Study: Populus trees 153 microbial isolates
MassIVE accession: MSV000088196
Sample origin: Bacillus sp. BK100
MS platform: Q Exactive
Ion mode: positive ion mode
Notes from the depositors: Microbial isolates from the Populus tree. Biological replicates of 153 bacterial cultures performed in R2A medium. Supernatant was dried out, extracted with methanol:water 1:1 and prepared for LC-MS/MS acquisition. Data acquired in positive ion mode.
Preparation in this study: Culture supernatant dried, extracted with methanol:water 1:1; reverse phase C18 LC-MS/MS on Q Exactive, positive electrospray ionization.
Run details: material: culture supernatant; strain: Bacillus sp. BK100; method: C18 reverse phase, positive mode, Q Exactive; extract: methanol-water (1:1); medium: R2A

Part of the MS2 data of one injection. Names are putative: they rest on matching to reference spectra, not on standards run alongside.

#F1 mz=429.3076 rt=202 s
(120.0810 58),
(132.1021 57) "C6H14NO2+",
(157.1338 646) "C8H17N2O+",
(185.1287 1000) "C9H17N2O2+",
(186.1322 46),
(199.1806 96) "C11H23N2O+",
(227.1757 83) "C12H23N2O2+",
(245.1863 840) "C12H25N2O3+ (C9H16N2O2 lost)",
(246.1899 58),
(253.1914 112) "C14H25N2O2+ (C7H16N2O3 lost)",
(298.2129 139) "C15H28N3O3+ (C6H13NO2 lost)"
Assignment: Ion C21H41N4O5+, likely [M+H]+ of C21H40N4O5; structure open. Confidence 0.97.

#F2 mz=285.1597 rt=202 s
(158.0967 639) "C11H12N+ (C6H9NO2 lost)",
(159.1001 43),
(172.1122 81) "C12H14N+ (C5H7NO2 lost)",
(224.1437 1000) "C16H18N+ (CH3NO2 lost)",
(225.1471 105)
Assignment: Ion C17H21N2O2+, likely [M+H]+ of C17H20N2O2; structure open. Confidence 0.81.
Structure candidates for C17H20N2O2 [M+H]+, most likely first: Cc1ccc2[nH]c3c(c2c1)CCN1C(=O)OC(C)(C)C31C 18% | Cc1[nH]c2cccc3c2c1CCN1C(=O)OC(C)(C)C31C 11% | something else 71%

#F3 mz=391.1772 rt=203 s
(120.0810 269),
(129.1022 125),
(130.0653 461) "C9H8N+",
(132.0809 185) "C9H10N+",
(149.0236 302) "C8H5O3+",
(159.0919 891) "C10H11N2+",
(170.0602 393) "C11H8NO+",
(188.0710 120) "C11H10NO2+",
(199.1806 126),
(215.0819 107) "C12H11N2O2+ (C10H12N2O lost)",
(217.0971 120) "C12H13N2O2+ (C10H10N2O lost)",
(233.1286 125),
(243.0767 108) "C13H11N2O3+ (C9H12N2 lost)",
(245.0924 1000) "C13H13N2O3+ (C9H10N2 lost)",
(246.0961 130),
(279.1321 146),
(346.0862 206),
(374.1505 192) "C22H20N3O3+ (NH3 lost)"
Assignment: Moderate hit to H-trp-trp-oh, NC(Cc1c[nH]c2ccccc12)C(=O)NC(Cc1c[nH]c2ccccc12)C(=O)O; C22H22N4O3 as [M+H]+. The formula is firmer than the structure.

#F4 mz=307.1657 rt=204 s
(103.0542 15) "C8H7+",
(120.0809 289),
(130.0652 13) "C9H8N+ (C7H15NO4 lost)",
(131.0491 15) "C9H7O+ (C7H16N2O3 lost)",
(132.1021 199) "C6H14NO2+ (C10H9NO2 lost)",
(166.0865 273) "C9H12NO2+ (C7H11NO2 lost)",
(167.0898 12),
(261.1600 228) "C15H21N2O2+ (CH2O2 lost)",
(262.1640 21),
(289.1547 79) "C16H21N2O3+ (H2O lost)",
(307.1656 1000) "C16H23N2O4+ precursor"
Assignment: Ion C16H23N2O4+, likely [M+H]+ of C16H22N2O4; structure open. Likely class: Carboxylic acids and derivatives. Confidence 0.91.

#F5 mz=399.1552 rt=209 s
(120.0809 101),
(121.0649 85) "C8H9O+",
(144.0809 155) "C10H10N+",
(160.0759 386) "C10H10NO+",
(166.0865 132) "C9H12NO2+",
(176.0946 87),
(188.0708 98) "C11H10NO2+",
(206.1053 64),
(229.1550 117),
(233.0923 62) "C12H13N2O3+ (C9H10O3 lost)",
(234.1003 76),
(235.1080 92) "C12H15N2O3+ (C9H8O3 lost)",
(279.1495 155) "C18H19N2O+ (C3H4O5 lost)",
(325.1549 148) "C19H21N2O3+ (C2H2O3 lost)",
(335.1394 72) "C20H19N2O3+ (CH2O2 + H2O lost)",
(353.1500 1000) "C20H21N2O4+ (CH2O2 lost)",
(354.1534 137),
(399.1554 97) "C21H23N2O6+ precursor"
Assignment: Ion C21H23N2O6+, likely [M+H]+ of C21H22N2O6; structure open. Confidence 0.87.

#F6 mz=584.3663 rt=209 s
(116.0706 62) "C5H10NO2+",
(120.0810 108),
(129.1022 64),
(136.0757 57) "C8H10NO+",
(183.1494 637) "C10H19N2O+",
(211.1444 1000) "C11H19N2O2+",
(215.1394 116) "C10H19N2O3+",
(229.1550 95) "C11H21N2O3+",
(243.1343 544) "C11H19N2O4+",
(261.1447 140) "C11H21N2O5+",
(263.1395 58) "C14H19N2O3+",
(324.2283 155) "C17H30N3O3+",
(340.1871 476) "C16H26N3O5+",
(425.2759 77) "C21H37N4O5+ (C7H13NO3 lost)",
(453.2711 328) "C22H37N4O6+ (C6H13NO2 lost)",
(471.2821 633) "C22H39N4O7+ (C6H11NO lost)",
(472.2841 79),
(584.3658 417) "C28H50N5O8+ precursor"
Assignment: Best formula C28H49N5O8 as [M+H]+; not identified further.

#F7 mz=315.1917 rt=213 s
(110.0966 113) "C7H12N+",
(172.1208 92),
(195.1858 186) "C12H23N2+ (C3H4O5 lost)",
(200.1157 115),
(223.1808 41) "C13H23N2O+ (C2H4O4 lost)",
(241.1913 136) "C13H25N2O2+ (C2H2O3 lost)",
(269.1863 1000) "C14H25N2O3+ (CH2O2 lost)",
(270.1897 95),
(315.1919 93) "C15H27N2O5+ precursor"
Assignment: Ion C15H27N2O5+, likely [M+H]+ of C15H26N2O5; structure open. Confidence 0.91.

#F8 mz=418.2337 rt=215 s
(112.0758 1000) "C6H10NO+",
(120.0809 188),
(129.1022 91),
(130.0653 685) "C9H8N+",
(132.1023 109) "C6H14NO2+",
(213.1387 224) "C14H17N2+",
(241.1339 105) "C15H17N2O+ (C7H15NO4 lost)",
(243.1130 152) "C14H15N2O2+ (C8H17NO3 lost)",
(243.1496 104) "C15H19N2O+ (C7H13NO4 lost)",
(259.1443 427) "C15H19N2O2+ (C7H13NO3 lost)",
(269.1286 129) "C16H17N2O2+ (C6H15NO3 lost)",
(271.1079 415) "C15H15N2O3+ (C7H17NO2 lost)",
(271.1291 520) "C12H19N2O5+ (C10H13N lost)",
(287.1392 171) "C16H19N2O3+ (C6H13NO2 lost)",
(372.1555 88),
(400.1524 108),
(400.1872 220),
(418.2334 114) "C22H32N3O5+ precursor"
Assignment: Ion C22H32N3O5+, likely [M+H]+ of C22H31N3O5; structure open. Confidence 0.96.

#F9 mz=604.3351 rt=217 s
(201.1235 100) "C9H17N2O3+",
(211.1079 41) "C10H15N2O3+",
(229.1186 169) "C10H17N2O4+",
(263.1393 1000) "C14H19N2O3+",
(264.1428 87),
(376.2234 68) "C20H30N3O4+"
Assignment: Ion C30H46N5O8+, likely [M+H]+ of C30H45N5O8; structure open. Likely class: Polypeptides. Confidence 0.97.
Structure candidates for C30H45N5O8 [M+H]+, most likely first: CC(C)CC(NC(=O)C(NC(=O)C(N)CCC(=O)O)C(C)C)C(=O)N1CCCC1C(=O)NC(Cc1ccccc1)C(=O)O (in silico) 14% | CCC(C)C(NC(=O)C(NC(=O)C(N)CCC(=O)O)C(C)C)C(=O)N1CCCC1C(=O)NC(Cc1ccccc1)C(=O)O (in silico) 7% | something else 79%

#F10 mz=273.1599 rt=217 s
(115.0865 48) "C5H11N2O+ (C11H10O lost)",
(123.0803 42) "C8H11O+ (C8H10N2O lost)",
(130.0864 216) "C6H12NO2+ (C10H9N lost)",
(132.1021 71) "C6H14NO2+ (C10H7N lost)",
(144.0810 257) "C10H10N+ (C6H11NO2 lost)",
(152.1073 76) "C9H14NO+ (C7H7NO lost)",
(153.1104 33),
(169.0860 38),
(190.9875 38),
(210.1280 627) "C15H16N+ (CH5NO2 lost)",
(211.1321 64),
(212.1439 32) "C15H18N+ (CH3NO2 lost)",
(227.1178 43) "C14H15N2O+ (C2H6O lost)",
(228.1387 77) "C15H18NO+ (CH3NO lost)",
(229.1444 115),
(230.1523 53),
(256.1333 34) "C16H18NO2+ (NH3 lost)",
(273.1598 1000) "C16H21N2O2+ precursor"
Assignment: Ion C16H21N2O2+, likely [M+H]+ of C16H20N2O2; structure open. Confidence 0.94.

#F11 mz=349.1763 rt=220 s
(110.0966 84) "C7H12N+",
(144.0809 91) "C10H10N+",
(159.0920 47) "C10H11N2+ (C8H14O5 lost)",
(229.1703 234) "C15H21N2+ (C3H4O5 lost)",
(231.1860 54) "C15H23N2+ (C3H2O5 lost)",
(257.1651 46) "C16H21N2O+ (C2H4O4 lost)",
(275.1757 147) "C16H23N2O2+ (C2H2O3 lost)",
(303.1707 1000) "C17H23N2O3+ (CH2O2 lost)",
(304.1742 124),
(309.1789 85),
(349.1769 74) "C18H25N2O5+ precursor"
Assignment: Ion C18H25N2O5+, likely [M+H]+ of C18H24N2O5; structure open. Confidence 0.98.

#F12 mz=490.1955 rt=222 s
(120.0810 36),
(233.1499 75) "C10H21N2O4+",
(246.0739 58) "C11H13NNaO4+",
(259.1115 59) "C19H15O+",
(309.1355 53),
(325.1174 22),
(326.1613 27) "C16H24NO6+ (C9H5N2Na lost)",
(343.1269 540) "C16H20N2NaO5+ (C9H9NO lost)",
(344.1302 60),
(344.1730 28) "C20H23N3NaO+ (C5H6O5 lost)",
(432.1930 24) "C25H26N3O4+ (H3NaO2 lost)",
(490.1954 1000) "C25H29N3NaO6+ precursor"
Assignment: Ion C25H29N3NaO6+, likely [M+Na]+ of C25H29N3O6; structure open. Likely class: Carboxylic acids and derivatives. Confidence 0.97.
Structure candidates for C25H29N3O6 [M+Na]+, most likely first: CC(=O)NC(Cc1ccc(O)cc1)C(=O)N1CCCC1C(=O)NC(Cc1ccccc1)C(=O)O (in silico) 11% | something else 89%

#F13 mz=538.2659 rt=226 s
(120.0809 131),
(130.0652 475) "C9H8N+",
(159.0919 417) "C10H11N2+",
(159.1129 153) "C7H15N2O2+",
(166.0865 359) "C9H12NO2+",
(170.0601 69) "C11H8NO+",
(184.1120 78) "C13H14N+",
(187.1079 198) "C8H15N2O3+",
(228.1133 126) "C13H14N3O+",
(239.0818 180) "C14H11N2O2+",
(246.1239 133) "C13H16N3O2+",
(256.1083 1000) "C14H14N3O2+",
(257.0923 254) "C14H13N2O3+",
(257.1121 99),
(265.1550 467) "C14H21N2O3+",
(274.1189 371) "C14H16N3O3+",
(328.1660 151) "C18H22N3O3+",
(355.1768 398) "C19H23N4O3+ (C9H13NO3 lost)"
Assignment: Ion C28H36N5O6+, likely [M+H]+ of C28H35N5O6; structure open. Likely class: Polypeptides. Confidence 0.96.
Structure candidates for C28H35N5O6 [M+H]+, most likely first: CC(C)C(NC(=O)C(CO)NC(=O)C(N)Cc1c[nH]c2ccccc12)C(=O)NC(Cc1ccccc1)C(=O)O (in silico) 22% | something else 78%

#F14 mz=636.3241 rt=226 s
(102.0553 79) "C4H8NO2+",
(120.0809 273),
(129.1023 79),
(132.1021 165) "C6H14NO2+",
(166.0865 135) "C9H12NO2+",
(197.1285 295) "C10H17N2O2+",
(201.1235 1000) "C9H17N2O3+",
(215.1393 406) "C10H19N2O3+",
(225.1237 409) "C11H17N2O3+",
(229.1186 645) "C10H17N2O4+",
(231.1133 90) "C13H15N2O2+",
(243.1343 114) "C11H19N2O4+",
(249.1243 71) "C13H17N2O3+",
(259.1080 81) "C14H15N2O3+",
(279.1707 221) "C15H23N2O3+",
(340.1507 693) "C15H22N3O6+",
(341.1535 70),
(358.1613 508) "C15H24N3O7+"
Assignment: Ion C30H46N5O10+, likely [M+H]+ of C30H45N5O10; structure open. Confidence 0.98.

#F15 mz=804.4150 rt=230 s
(120.0810 133),
(141.1024 167) "C7H13N2O+",
(169.0973 169) "C8H13N2O2+",
(201.1235 229) "C9H17N2O3+",
(213.0873 1000) "C9H13N2O4+",
(243.1346 145) "C11H19N2O4+",
(279.1713 124) "C15H23N2O3+",
(284.1245 990) "C12H18N3O5+",
(298.1768 178) "C14H24N3O4+",
(326.1713 446) "C15H24N3O5+",
(369.2137 811) "C17H29N4O5+",
(397.2092 366) "C18H29N4O6+",
(455.2142 340),
(498.2566 262),
(526.2509 527) "C23H36N5O9+",
(645.3246 181) "C31H45N6O9+ (C7H13NO3 lost)",
(673.3184 166) "C32H45N6O10+ (C6H13NO2 lost)",
(804.4142 138) "C38H58N7O12+ precursor"
Assignment: Ion C38H58N7O12+, likely [M+H]+ of C38H57N7O12; structure open. Confidence 0.99.

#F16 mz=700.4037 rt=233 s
(183.1495 84) "C10H19N2O+",
(211.1444 89) "C11H19N2O2+",
(212.1032 274) "C9H14N3O3+",
(263.1393 168) "C14H19N2O3+",
(297.1926 93) "C14H25N4O3+",
(307.1768 133) "C15H23N4O3+",
(308.1610 190) "C15H22N3O4+",
(325.1875 1000) "C15H25N4O4+",
(326.1909 86),
(410.2766 57),
(420.2613 41) "C21H34N5O4+",
(421.2448 111) "C21H33N4O5+",
(438.2718 173) "C21H36N5O5+"
Assignment: Ion C35H54N7O8+, likely [M+H]+ of C35H53N7O8; structure open. Confidence 0.93.

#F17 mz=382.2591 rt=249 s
(106.0500 1000) "C3H8NO3+",
(109.1012 76) "C8H13+",
(135.1171 110) "C10H15+",
(147.1171 96) "C11H15+",
(151.1121 112) "C10H15O+",
(161.1327 128) "C12H17+",
(175.1486 80) "C13H19+",
(194.1178 192) "C11H16NO2+ (C10H20O3 lost)",
(203.1543 78),
(212.1284 231) "C11H18NO3+ (C10H18O2 lost)",
(221.1652 312),
(241.1958 113) "C18H25+ (C3H11NO5 lost)",
(259.2059 172) "C18H27O+ (C3H9NO4 lost)",
(266.1752 97) "C15H24NO3+ (C6H12O2 lost)",
(267.1706 340),
(277.2165 459) "C18H29O2+ (C3H7NO3 lost)",
(364.2485 559) "C21H34NO4+ (H2O lost)",
(365.2527 92)
Assignment: Ion C21H36NO5+, likely [M+H]+ of C21H35NO5; structure open. Confidence 0.92.

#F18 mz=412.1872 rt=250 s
(120.0809 1000),
(162.0915 625) "C10H12NO+",
(166.0865 931) "C9H12NO2+",
(167.0897 42),
(177.1024 589) "C10H13N2O+",
(190.0863 272) "C11H12NO2+",
(205.0974 71) "C11H13N2O2+",
(223.1080 757) "C11H15N2O3+ (C11H11NO2 lost)",
(224.1115 75),
(247.1084 59) "C13H15N2O3+ (C9H11NO2 lost)",
(394.1762 127) "C22H24N3O4+ (H2O lost)"
Assignment: Ion C22H26N3O5+, likely [M+H]+ of C22H25N3O5; structure open. Likely class: Polypeptides. Confidence 1.00.
Structure candidates for C22H25N3O5 [M+H]+, most likely first: CC(=O)NC(Cc1ccccc1)C(=O)NCC(=O)NC(Cc1ccccc1)C(=O)O (in silico) 22% | something else 78%

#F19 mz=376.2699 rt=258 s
(102.0551 204) "C4H8NO2+",
(106.0500 1000) "C3H8NO3+",
(120.0657 702),
(203.1797 48) "C15H23+ (C4H15NO6 lost)",
(217.1953 72) "C16H25+ (C3H13NO6 lost)",
(235.2059 57) "C16H27O+ (C3H11NO5 lost)",
(322.2381 119) "C19H32NO3+ (3 H2O lost)",
(340.2487 378) "C19H34NO4+ (2 H2O lost)",
(341.2518 59)
Assignment: Ion C19H38NO6+, likely [M+H]+ of C19H37NO6; structure open. Confidence 0.93.

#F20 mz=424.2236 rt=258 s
(120.0810 460),
(132.0810 793) "C9H10N+",
(134.0966 216) "C9H12N+",
(222.1280 78) "C16H16N+",
(251.1547 493) "C17H19N2+ (C7H11NO4 lost)",
(252.1584 48),
(277.1552 199) "C15H21N2O3+ (C9H9NO lost)",
(279.1497 1000) "C18H19N2O+ (C6H11NO3 lost)",
(280.1532 108),
(307.1447 107) "C19H19N2O2+ (C5H11NO2 lost)",
(424.2250 41) "C24H30N3O4+ precursor"
Assignment: Ion C24H30N3O4+, likely [M+H]+ of C24H29N3O4; structure open. Likely class: Carboxylic acids and derivatives. Confidence 0.85.

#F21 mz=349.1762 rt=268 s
(110.0966 44) "C7H12N+",
(132.1021 81) "C6H14NO2+",
(144.0809 259) "C10H10N+",
(160.0997 70),
(172.0759 52) "C11H10NO+ (C7H15NO4 lost)",
(172.1208 67),
(200.1157 88),
(206.1052 59),
(229.1702 175) "C15H21N2+ (C3H4O5 lost)",
(234.1002 41),
(257.1651 66) "C16H21N2O+ (C2H4O4 lost)",
(275.1757 138) "C16H23N2O2+ (C2H2O3 lost)",
(285.1598 43) "C17H21N2O2+ (CH2O2 + H2O lost)",
(303.1706 1000) "C17H23N2O3+ (CH2O2 lost)",
(304.1742 113),
(349.1762 124) "C18H25N2O5+ precursor"
Assignment: Ion C18H25N2O5+, likely [M+H]+ of C18H24N2O5; structure open. Likely class: Carboxylic acids and derivatives. Confidence 0.99.

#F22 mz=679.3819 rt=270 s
(120.0808 114),
(130.0652 77) "C9H8N+",
(159.0918 1000) "C10H11N2+",
(233.1501 72) "C10H21N2O4+",
(233.1650 301) "C14H21N2O+",
(242.1291 46) "C14H16N3O+",
(260.1396 130) "C14H18N3O2+",
(261.1600 265) "C15H21N2O2+",
(271.1080 90) "C15H15N2O3+",
(272.1608 60) "C12H22N3O4+",
(288.1345 331) "C15H18N3O3+",
(334.1552 67) "C20H20N3O2+",
(384.1918 49) "C21H26N3O4+",
(401.2184 122) "C21H29N4O4+",
(402.1980 75) "C16H28N5O7+",
(419.2292 78) "C21H31N4O5+",
(447.2393 61),
(548.2870 83) "C30H38N5O5+ (C6H13NO2 lost)"
Assignment: Ion C36H51N6O7+, likely [M+H]+ of C36H50N6O7; structure open. Confidence 0.98.

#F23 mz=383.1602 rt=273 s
(105.0699 52) "C8H9+",
(120.0808 144),
(143.0453 41) "C5H7N2O3+",
(144.0809 478) "C10H10N+",
(146.0965 67) "C10H12N+",
(160.0997 147) "C10H12N2+•",
(166.0864 216) "C9H12NO2+",
(172.0758 84) "C11H10NO+",
(206.1051 157) "C11H14N2O2+•",
(234.1001 120) "C12H14N2O3+•",
(263.1545 228) "C18H19N2+ (C3H4O5 lost)",
(265.1701 42) "C18H21N2+ (C3H2O5 lost)",
(291.1494 86) "C19H19N2O+ (C2H4O4 lost)",
(309.1600 163) "C19H21N2O2+ (C2H2O3 lost)",
(319.1444 58) "C20H19N2O2+ (CH2O2 + H2O lost)",
(337.1549 1000) "C20H21N2O3+ (CH2O2 lost)",
(338.1582 136),
(383.1605 103) "C21H23N2O5+ precursor"
Assignment: Ion C21H23N2O5+, likely [M+H]+ of C21H22N2O5; structure open. Confidence 0.98.

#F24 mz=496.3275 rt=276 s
(106.0500 1000) "C3H8NO3+",
(159.1172 43) "C12H15+",
(319.2423 132) "C24H31+ (C3H15NO7 lost)",
(337.2530 374) "C24H33O+ (C3H13NO6 lost)",
(338.2563 49),
(355.2635 164) "C24H35O2+ (C3H11NO5 lost)",
(442.2956 383) "C27H40NO4+ (3 H2O lost)",
(443.2988 57),
(460.3062 523) "C27H42NO5+ (2 H2O lost)",
(461.3098 83)
Assignment: Ion C27H46NO7+, likely [M+H]+ of C27H45NO7; structure open. Likely class: Steroids and steroid derivatives. Confidence 0.98.

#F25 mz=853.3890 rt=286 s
(120.0810 370),
(130.0653 201) "C9H8N+",
(159.0919 572) "C10H11N2+",
(175.0868 122) "C10H11N2O+",
(257.0920 73) "C14H13N2O3+",
(274.1188 222) "C14H16N3O3+",
(285.0874 233) "C15H13N2O4+",
(302.1140 1000) "C15H16N3O4+",
(303.1172 67),
(306.1604 216) "C19H20N3O+",
(334.1555 283) "C20H20N3O2+",
(388.1871 101) "C20H26N3O5+",
(404.1612 141),
(421.1865 101),
(432.1558 102),
(449.1822 454),
(591.2714 63),
(635.2621 77)
Assignment: Ion C44H53N8O10+, likely [M+H]+ of C44H52N8O10; structure open. Likely class: Polypeptides. Confidence 0.99.

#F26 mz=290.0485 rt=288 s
(106.0500 64),
(169.0861 32),
(244.0430 746) "C13H10NO2S+ (CH2O2 lost)",
(245.0463 68),
(290.0485 1000) "C14H12NO4S+ precursor"
Assignment: Ion C14H12NO4S+, likely [M+H]+ of C14H11NO4S; structure open. Confidence 0.84.

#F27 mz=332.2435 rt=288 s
(102.0551 236) "C4H8NO2+",
(120.0657 1000),
(296.2223 48) "C17H30NO3+ (2 H2O lost)",
(314.2329 118) "C17H32NO4+ (H2O lost)"
Assignment: Ion C17H34NO5+, likely [M+H]+ of C17H33NO5; structure open. Likely class: Carboxylic acids and derivatives. Confidence 0.99.
Structure candidates for C17H33NO5 [M+H]+, most likely first: CCCCCCCCCCC(O)CC(=O)NC(C(=O)O)C(C)O (in silico) 6% | CC(O)C(NC(=O)CCCCCCCCCCCCO)C(=O)O (in silico) 3% | 4-hydroxy-2-(3-hydroxytridecanoylamino)butanoic acid, CCCCCCCCCCC(O)CC(=O)NC(CCO)C(=O)O (in silico) 3% | something else 88%

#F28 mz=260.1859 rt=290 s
(102.0551 304) "C4H8NO2+ (C9H18O2 lost)",
(120.0657 1000),
(123.1169 223) "C9H15+ (C4H11NO4 lost)",
(242.1753 45) "C13H24NO3+ (H2O lost)"
Assignment: Composition C13H26NO4+; not identified further. Likely class: Carboxylic acids and derivatives. Confidence 1.00.

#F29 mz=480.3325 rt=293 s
(106.0500 667) "C3H8NO3+",
(135.1169 68) "C10H15+",
(161.1327 119) "C12H17+",
(175.1483 96) "C13H19+",
(188.0919 103) "C8H14NO4+",
(189.1640 49) "C14H21+",
(201.1639 117) "C15H21+",
(203.1432 61) "C14H19O+",
(215.1798 75) "C16H23+",
(239.1796 48) "C18H23+",
(257.1902 50) "C18H25O+",
(321.2580 472) "C24H33+ (C3H13NO6 lost)",
(322.2614 74),
(339.2687 822) "C24H35O+ (C3H11NO5 lost)",
(340.2720 118),
(444.3113 1000) "C27H42NO4+ (2 H2O lost)",
(445.3146 189),
(462.3217 63) "C27H44NO5+ (H2O lost)"
Assignment: Ion C27H46NO6+, likely [M+H]+ of C27H45NO6; structure open. Likely class: Steroids and steroid derivatives. Confidence 0.97.
